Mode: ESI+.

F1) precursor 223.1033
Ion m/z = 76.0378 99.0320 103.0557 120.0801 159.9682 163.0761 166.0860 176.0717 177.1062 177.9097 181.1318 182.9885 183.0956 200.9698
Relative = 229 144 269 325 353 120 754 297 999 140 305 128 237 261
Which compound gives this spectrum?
No annotation. Eluted at 71 s.

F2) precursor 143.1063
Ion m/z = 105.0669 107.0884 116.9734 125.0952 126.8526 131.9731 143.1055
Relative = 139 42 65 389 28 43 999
annotation = - - - [C8H13O+ (H2O lost)] - - [C8H15O2+ precursor]
Which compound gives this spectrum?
C8H15O2+; most likely C8H14O2 as [M+H]+. No structure assigned. Eluted at 76 s.
Candidates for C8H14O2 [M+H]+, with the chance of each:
- CCCC1CCCC(=O)O1 (44%)
- 3-methylheptane-2,5-dione, CCC(=O)CC(C)C(C)=O (4%)
- 2,2,4-trimethyloxan-3-one, CC1CCOC(C)(C)C1=O (4%)
- gamma-Octanolactone, CCCCC1CCC(=O)O1 (4%)
- something else (44%)

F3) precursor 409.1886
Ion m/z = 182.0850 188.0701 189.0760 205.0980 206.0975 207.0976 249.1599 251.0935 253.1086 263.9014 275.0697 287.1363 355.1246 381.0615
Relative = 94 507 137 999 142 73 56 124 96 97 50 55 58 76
annotation = - [C11H10NO2+] - [C11H13N2O2+] [C15H12N+] - [C14H21N2O2+] [C14H11N4O+] [C14H13N4O+] - [C18H11O3+] [C16H19N2O3+] - -
Identity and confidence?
The ion is C22H25N4O4+. Class: Indoles and derivatives. Eluted at 80 s.

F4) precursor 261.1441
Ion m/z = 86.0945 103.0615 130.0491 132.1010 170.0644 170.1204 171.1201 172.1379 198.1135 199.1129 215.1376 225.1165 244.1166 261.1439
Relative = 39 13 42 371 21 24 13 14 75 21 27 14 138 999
annotation = - - [C5H8NO3+] [C6H14NO2+] - - - - [C10H16NO3+ (CH5NO2 lost)] - - - [C11H18NO5+ (NH3 lost)] [C11H21N2O5+ precursor]
Which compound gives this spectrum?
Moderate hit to gamma-Glutamylleucine, CC(C)CC(N=C(O)CCC(N)C(=O)O)C(=O)O; C11H20N2O5 as [M+H]+. The formula is firmer than the structure. Eluted at 82 s.

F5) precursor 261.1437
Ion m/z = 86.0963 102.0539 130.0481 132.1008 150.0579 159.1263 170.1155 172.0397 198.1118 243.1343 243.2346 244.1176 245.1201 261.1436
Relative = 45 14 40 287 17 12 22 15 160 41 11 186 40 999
annotation = [C5H12N+] [C4H8NO2+] - [C6H14NO2+] - - - - [C10H16NO3+ (CH5NO2 lost)] [C11H19N2O4+ (H2O lost)] - [C11H18NO5+ (NH3 lost)] - [C11H21N2O5+ precursor]
What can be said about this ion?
Tentative: gamma-Glutamylleucine (C11H20N2O5, [M+H]+), OC(=O)C(CC(C)C)N=C(O)CCC(N)C(=O)O, or a close isomer. Eluted at 86 s.

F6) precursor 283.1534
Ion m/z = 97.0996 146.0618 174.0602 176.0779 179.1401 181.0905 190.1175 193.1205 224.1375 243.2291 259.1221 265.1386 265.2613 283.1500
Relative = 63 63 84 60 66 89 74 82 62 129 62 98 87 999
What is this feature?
Unassigned. Eluted at 120 s.

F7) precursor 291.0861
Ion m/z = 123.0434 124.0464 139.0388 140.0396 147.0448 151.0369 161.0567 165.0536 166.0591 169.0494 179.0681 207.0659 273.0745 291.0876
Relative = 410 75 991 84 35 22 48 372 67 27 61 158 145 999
annotation = [C7H7O2+] - [C7H7O3+] - [C9H7O2+] - - [C9H9O3+] - [C8H9O4+] - [C11H11O4+ (C4H4O2 lost)] [C15H13O5+ (H2O lost)] -
Annotation?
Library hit: epicatechin; C15H14O6; [M+H]+; Oc1cc(O)c2c(c1)OC(c1ccc(O)c(O)c1)C(O)C2. Could also be 3`,4,4`,5,7-Pentahydroxyflavan (Oc1cc(O)c2c(c1)OC(c1ccc(O)c(O)c1)CC2O). Eluted at 122 s.

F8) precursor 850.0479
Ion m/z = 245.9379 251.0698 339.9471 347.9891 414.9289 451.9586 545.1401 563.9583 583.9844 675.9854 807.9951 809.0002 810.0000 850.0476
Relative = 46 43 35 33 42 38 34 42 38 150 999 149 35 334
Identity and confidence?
Not annotated. Eluted at 125 s.

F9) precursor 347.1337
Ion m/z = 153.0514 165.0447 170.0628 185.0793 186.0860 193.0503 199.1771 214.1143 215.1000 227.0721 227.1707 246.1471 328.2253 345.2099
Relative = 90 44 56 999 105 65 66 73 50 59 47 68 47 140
annotation = - - - [C9H13O4+] - - - - - - - - - -
Identity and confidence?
C15H23O9+; most likely C15H22O9 as [M+H]+. No structure assigned. Eluted at 127 s.

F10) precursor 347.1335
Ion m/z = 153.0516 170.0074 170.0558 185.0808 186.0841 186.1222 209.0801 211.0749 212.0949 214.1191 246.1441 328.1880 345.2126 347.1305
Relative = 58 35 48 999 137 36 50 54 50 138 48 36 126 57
annotation = - - - [C9H13O4+] - - [C11H13O4+] [C14H11O2+] - - - - - [C15H23O9+ precursor]
Identity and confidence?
C15H23O9+; most likely C15H22O9 as [M+H]+. No structure assigned. Eluted at 128 s.

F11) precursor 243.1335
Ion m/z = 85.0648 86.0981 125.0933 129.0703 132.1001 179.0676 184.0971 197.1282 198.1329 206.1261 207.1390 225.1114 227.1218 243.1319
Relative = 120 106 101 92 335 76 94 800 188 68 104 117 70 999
annotation = [C5H9O+] - - [C10H9+] - - [C9H14NO3+ (C2H5NO lost)] [C10H17N2O2+ (CH2O2 lost)] - - - - - [C11H19N2O4+ precursor]
Annotation?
C11H19N2O4+; most likely C11H18N2O4 as [M+H]+. No structure assigned. Eluted at 138 s.
Candidates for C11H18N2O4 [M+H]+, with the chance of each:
- Pyroglutamylleucine, CC(C)CC(NC(=O)C1CCC(=O)N1)C(=O)O (42%)
- PyroglutamylIsoleucine, CCC(C)C(NC(=O)C1CCC(=O)N1)C(=O)O (18%)
- 2-[(5-oxopyrrolidine-2-carbonyl)amino]hexanoic acid, CCCCC(NC(=O)C1CCC(=O)N1)C(=O)O (5%)
- something else (35%)

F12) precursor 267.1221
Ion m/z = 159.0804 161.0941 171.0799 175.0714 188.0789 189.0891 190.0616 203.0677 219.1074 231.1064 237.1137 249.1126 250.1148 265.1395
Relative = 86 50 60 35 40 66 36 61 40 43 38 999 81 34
annotation = [C11H11O+] - [C12H11O+ (C2H8O4 lost)] - - [C12H13O2+ (C2H6O3 lost)] - - - - - [C14H17O4+ (H2O lost)] - -
Which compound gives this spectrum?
C14H19O5+; most likely C14H18O5 as [M+H]+. No structure assigned. Eluted at 152 s.

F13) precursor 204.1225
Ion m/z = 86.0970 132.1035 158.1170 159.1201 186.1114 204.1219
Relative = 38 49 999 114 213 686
annotation = - - [C8H16NO2+ (CH2O2 lost)] - [C9H16NO3+ (H2O lost)] [C9H18NO4+ precursor]
What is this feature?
The ion is C9H18NO4+. Eluted at 157 s.

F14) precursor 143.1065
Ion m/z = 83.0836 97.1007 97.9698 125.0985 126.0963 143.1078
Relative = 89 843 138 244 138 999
annotation = - [C7H13+ (CH2O2 lost)] - - - [C8H15O2+ precursor]
What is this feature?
C8H15O2+; most likely C8H14O2 as [M+H]+. No structure assigned. Eluted at 162 s.
Candidates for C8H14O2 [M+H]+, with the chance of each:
- CCCC1CCCC(=O)O1 (35%)
- 4,5,5-trimethyloxan-2-one, CC1CC(=O)OCC1(C)C (6%)
- Cyclohexylacetic acid, O=C(O)CC1CCCCC1 (3%)
- something else (56%)

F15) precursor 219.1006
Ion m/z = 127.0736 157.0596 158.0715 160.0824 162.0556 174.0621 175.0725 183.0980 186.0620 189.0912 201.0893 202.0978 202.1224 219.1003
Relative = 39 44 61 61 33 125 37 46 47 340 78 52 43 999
annotation = - - - - - - - - - [C12H13O2+ (CH2O lost)] [C13H13O2+ (H2O lost)] - - [C13H15O3+ precursor]
What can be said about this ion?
The ion is C13H15O3+. Eluted at 166 s.

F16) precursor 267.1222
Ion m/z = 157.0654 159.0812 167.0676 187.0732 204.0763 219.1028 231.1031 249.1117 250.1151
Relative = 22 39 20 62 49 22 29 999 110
annotation = - - - - - - - [C14H17O4+ (H2O lost)] -
Annotation?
C14H19O5+; most likely C14H18O5 as [M+H]+. No structure assigned. Eluted at 173 s.

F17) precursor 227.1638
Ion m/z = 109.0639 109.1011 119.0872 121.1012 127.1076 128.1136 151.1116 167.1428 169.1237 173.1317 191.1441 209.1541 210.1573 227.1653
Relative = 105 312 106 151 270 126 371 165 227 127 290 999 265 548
annotation = [C7H9O+] [C8H13+] - [C9H13+] - - [C10H15O+ (C3H8O2 lost)] [C11H19O+ (C2H4O2 lost)] - [C13H17+ (3 H2O lost)] [C13H19O+ (2 H2O lost)] [C13H21O2+ (H2O lost)] - [C13H23O3+ precursor]
Best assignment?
C13H23O3+; most likely C13H22O3 as [M+H]+. No structure assigned. Eluted at 175 s.

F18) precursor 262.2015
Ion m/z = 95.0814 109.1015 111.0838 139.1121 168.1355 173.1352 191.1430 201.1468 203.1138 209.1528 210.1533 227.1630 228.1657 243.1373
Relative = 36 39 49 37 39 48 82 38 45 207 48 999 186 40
annotation = - - - - - - [C13H19O+ (H9NO3 lost)] - - [C13H21O2+ (2 H2O + NH3 lost)] - [C13H23O3+ (H2O + NH3 lost)] - -
Identity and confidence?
C13H28NO4+; most likely C13H24O4 as [M+NH4]+. No structure assigned. Eluted at 176 s.

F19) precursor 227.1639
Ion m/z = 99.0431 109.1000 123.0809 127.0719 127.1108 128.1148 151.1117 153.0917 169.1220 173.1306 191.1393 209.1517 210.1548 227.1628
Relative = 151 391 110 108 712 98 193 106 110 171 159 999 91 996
annotation = [C5H7O2+] [C8H13+] [C8H11O+] - [C8H15O+] - [C10H15O+ (C3H8O2 lost)] [C9H13O2+ (C4H10O lost)] [C10H17O2+ (C3H6O lost)] - - [C13H21O2+ (H2O lost)] - [C13H23O3+ precursor]
Annotation?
The ion is C13H23O3+. Eluted at 177 s.

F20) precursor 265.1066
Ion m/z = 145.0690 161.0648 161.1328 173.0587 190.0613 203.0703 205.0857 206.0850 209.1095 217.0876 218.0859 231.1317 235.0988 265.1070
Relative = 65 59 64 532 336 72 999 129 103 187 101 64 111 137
annotation = - - - [C11H9O2+ (C3H8O3 lost)] - [C12H11O3+ (C2H6O2 lost)] [C12H13O3+ (C2H4O2 lost)] - - - - - - [C14H17O5+ precursor]
Annotation?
The ion is C14H17O5+. Eluted at 183 s.

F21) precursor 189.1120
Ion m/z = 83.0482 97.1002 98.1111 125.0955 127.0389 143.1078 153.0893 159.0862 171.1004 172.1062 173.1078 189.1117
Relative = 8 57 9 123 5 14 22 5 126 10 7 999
annotation = [C5H7O+] [C7H13+ (C2H4O4 lost)] - [C8H13O+ (CH2O2 + H2O lost)] - - - - [C9H15O3+ (H2O lost)] - - [C9H17O4+ precursor]
What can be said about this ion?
[M+H]+, C9H16O4, O=C(O)CCCCCCCC(=O)O, Azelaic acid [level 2] In shorthand, FA 9:1;O2. Eluted at 187 s.

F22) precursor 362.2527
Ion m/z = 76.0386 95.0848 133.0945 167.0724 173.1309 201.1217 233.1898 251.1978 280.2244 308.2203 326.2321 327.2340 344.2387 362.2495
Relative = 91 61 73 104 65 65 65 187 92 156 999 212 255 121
annotation = [C2H6NO2+] [C7H11+] - - [C13H17+] - [C16H25O+] - [C17H30NO2+ (CH6O4 lost)] [C18H30NO3+ (3 H2O lost)] [C18H32NO4+ (2 H2O lost)] - - [C18H36NO6+ precursor]
What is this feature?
C18H36NO6+; most likely C18H35NO6 as [M+H]+. No structure assigned. Eluted at 190 s.
Candidates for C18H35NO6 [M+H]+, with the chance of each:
- O=C(O)CNC(=O)CCCCCCCC(O)C(O)CCCCCCO (in silico) (17%)
- something else (83%)

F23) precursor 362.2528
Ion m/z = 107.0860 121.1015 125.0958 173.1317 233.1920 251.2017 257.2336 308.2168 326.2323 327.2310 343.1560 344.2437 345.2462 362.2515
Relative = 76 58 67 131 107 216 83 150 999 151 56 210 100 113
annotation = [C8H11+] [C9H13+] [C8H13O+] [C13H17+] - [C16H27O2+] - - [C18H32NO4+ (2 H2O lost)] - - [C18H34NO5+ (H2O lost)] - -
What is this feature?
C18H36NO6+; most likely C18H35NO6 as [M+H]+. No structure assigned. Eluted at 201 s.
Candidates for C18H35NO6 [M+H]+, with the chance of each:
- O=C(O)CNC(=O)CCCCCCCC(O)C(O)CCCCCCO (in silico) (17%)
- something else (83%)

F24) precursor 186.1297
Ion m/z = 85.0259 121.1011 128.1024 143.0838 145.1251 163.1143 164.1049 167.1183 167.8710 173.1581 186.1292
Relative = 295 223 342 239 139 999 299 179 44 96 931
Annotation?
Unknown. Eluted at 226 s.

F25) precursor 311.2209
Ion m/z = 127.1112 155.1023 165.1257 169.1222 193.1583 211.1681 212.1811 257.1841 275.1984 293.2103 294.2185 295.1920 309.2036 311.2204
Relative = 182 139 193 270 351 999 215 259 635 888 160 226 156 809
annotation = [C8H15O+] - - [C10H17O2+] [C13H21O+] [C13H23O2+] - - [C18H27O2+ (2 H2O lost)] [C18H29O3+ (H2O lost)] - [C17H27O4+ (CH4 lost)] - [C18H31O4+ precursor]
Annotation?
The ion is C18H31O4+. Eluted at 229 s.

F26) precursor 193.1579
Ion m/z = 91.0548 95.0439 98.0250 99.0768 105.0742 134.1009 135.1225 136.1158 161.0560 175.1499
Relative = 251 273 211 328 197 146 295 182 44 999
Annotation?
Unassigned. Eluted at 237 s.

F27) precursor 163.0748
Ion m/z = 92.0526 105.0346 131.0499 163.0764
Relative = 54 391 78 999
annotation = - [C7H5O+ (C3H6O lost)] [C9H7O+ (CH4O lost)] [C10H11O2+ precursor]
What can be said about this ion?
C10H11O2+; most likely C10H10O2 as [M+H]+. No structure assigned. Eluted at 238 s.
Candidates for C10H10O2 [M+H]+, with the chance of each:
- 1,8-dimethoxyocta-1,7-dien-3,5-diyne, COC=CC#CC#CC=COC (30%)
- [6-(2-methoxyethenyl)cyclohexa-2,4-dien-1-ylidene]methanone, COC=CC1C=CC=CC1=C=O (15%)
- Benzoylacetone, CC(=O)CC(=O)c1ccccc1 (9%)
- Allyl benzoate, C=CCOC(=O)c1ccccc1 (8%)
- something else (38%)

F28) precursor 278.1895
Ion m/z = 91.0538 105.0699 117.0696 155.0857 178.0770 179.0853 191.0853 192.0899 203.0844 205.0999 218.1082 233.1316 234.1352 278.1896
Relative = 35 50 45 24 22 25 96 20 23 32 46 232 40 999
annotation = [C7H7+] [C8H9+] [C9H9+] [C12H11+] - [C14H11+ (C6H13N lost)] [C15H11+ (C5H13N lost)] - - [C16H13+ (C4H11N lost)] - [C18H17+ (C2H7N lost)] - [C20H24N+ precursor]
What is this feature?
The ion is C20H24N+. Eluted at 244 s.

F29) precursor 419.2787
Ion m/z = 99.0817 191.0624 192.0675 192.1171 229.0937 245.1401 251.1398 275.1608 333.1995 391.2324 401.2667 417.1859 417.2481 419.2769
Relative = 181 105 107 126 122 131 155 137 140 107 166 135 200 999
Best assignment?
Unknown. Eluted at 260 s.

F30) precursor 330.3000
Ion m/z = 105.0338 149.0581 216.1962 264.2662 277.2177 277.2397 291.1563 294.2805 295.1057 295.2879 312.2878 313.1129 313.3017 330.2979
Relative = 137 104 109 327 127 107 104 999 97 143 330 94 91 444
annotation = - - [C12H26NO2+] [C18H34N+ (CH6O3 lost)] - - - [C19H36NO+ (2 H2O lost)] - - [C19H38NO2+ (H2O lost)] - - [C19H40NO3+ precursor]
What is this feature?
The ion is C19H40NO3+. Eluted at 307 s.

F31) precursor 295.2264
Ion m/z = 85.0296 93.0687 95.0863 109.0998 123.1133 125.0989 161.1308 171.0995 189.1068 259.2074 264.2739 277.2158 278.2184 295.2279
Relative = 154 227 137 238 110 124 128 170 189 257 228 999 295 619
annotation = - [C7H9+] [C7H11+] [C8H13+] - - - - - [C18H27O+ (2 H2O lost)] - [C18H29O2+ (H2O lost)] - [C18H31O3+ precursor]
Identity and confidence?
The ion is C18H31O3+. Eluted at 308 s.

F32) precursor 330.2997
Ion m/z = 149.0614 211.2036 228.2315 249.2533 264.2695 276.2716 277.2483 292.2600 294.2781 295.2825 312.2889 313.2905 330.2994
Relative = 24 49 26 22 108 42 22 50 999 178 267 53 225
annotation = - [C14H27O+] - - [C18H34N+ (CH6O3 lost)] - - - [C19H36NO+ (2 H2O lost)] - [C19H38NO2+ (H2O lost)] - [C19H40NO3+ precursor]
Annotation?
The ion is C19H40NO3+. Eluted at 310 s.

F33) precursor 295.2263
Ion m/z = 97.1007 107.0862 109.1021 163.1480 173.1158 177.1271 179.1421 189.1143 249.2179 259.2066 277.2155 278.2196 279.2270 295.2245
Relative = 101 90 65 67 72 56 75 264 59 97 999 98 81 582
annotation = [C7H13+] [C8H11+] [C8H13+] [C12H19+] [C9H17O3+] [C12H17O+] [C12H19O+] - - [C18H27O+ (2 H2O lost)] [C18H29O2+ (H2O lost)] - - [C18H31O3+ precursor]
Best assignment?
The ion is C18H31O3+. Eluted at 317 s.

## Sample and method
Source: Homo sapiens
MS platform: maXis
Study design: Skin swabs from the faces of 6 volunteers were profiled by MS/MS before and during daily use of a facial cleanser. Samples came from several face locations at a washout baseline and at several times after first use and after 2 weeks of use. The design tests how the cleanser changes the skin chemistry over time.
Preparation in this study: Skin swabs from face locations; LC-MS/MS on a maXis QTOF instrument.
Time: end of washout, week 4
Material: facial skin swab
Treatment: no cleanser (washout, water only)
Title: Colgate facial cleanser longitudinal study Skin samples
